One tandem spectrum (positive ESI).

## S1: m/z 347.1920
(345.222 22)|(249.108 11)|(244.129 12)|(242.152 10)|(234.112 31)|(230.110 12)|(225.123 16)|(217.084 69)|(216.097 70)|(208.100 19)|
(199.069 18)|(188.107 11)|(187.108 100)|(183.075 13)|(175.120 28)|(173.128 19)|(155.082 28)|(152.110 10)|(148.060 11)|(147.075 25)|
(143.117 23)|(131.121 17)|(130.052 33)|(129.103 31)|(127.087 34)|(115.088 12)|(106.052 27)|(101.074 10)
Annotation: Likely formula C14H26N4O6 ([M+H]+, ion C14H27N4O6+). Estimated probability 0.96. Elutes at 1.3 min.
Ranked candidates for C14H26N4O6 [M+H]+: Leu-Gln-Ser, CC(C)CC(N)C(=O)NC(CCC(N)=O)C(=O)NC(CO)C(=O)O (0.08); Ile-Gln-Ser, CCC(C)C(N)C(=O)NC(CCC(N)=O)C(=O)NC(CO)C(=O)O (0.07); something else (0.85)
Peak formulas, by exact mass: 106.052: C6H6N2+•; 127.087: C6H11N2O+; 130.052: C8H6N2+•; 143.117: C7H15N2O+; 147.075: C5H11N2O3+; 148.060: C5H10NO4+; 173.128: C8H17N2O2+; 183.075: C8H11N2O3+; 187.108: C8H15N2O3+; 188.107: C12H14NO+; 216.097: C8H14N3O4+; 217.084: C11H11N3O2+•; 225.123: C11H17N2O3+; 234.112: C13H16NO3+; 249.108: C9H17N2O6+ loss of C5H10N2

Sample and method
Sample origin: Cutibacterium acnes
Mass spectrometer: maXis
This injection: setting: anaerobic culture; treatment: monoculture; method: C18 reversed phase, ESI positive, maXis Q-TOF; medium: BHI liquid medium; strain: KPA171202; material: culture supernatant XAD16 extract
Study: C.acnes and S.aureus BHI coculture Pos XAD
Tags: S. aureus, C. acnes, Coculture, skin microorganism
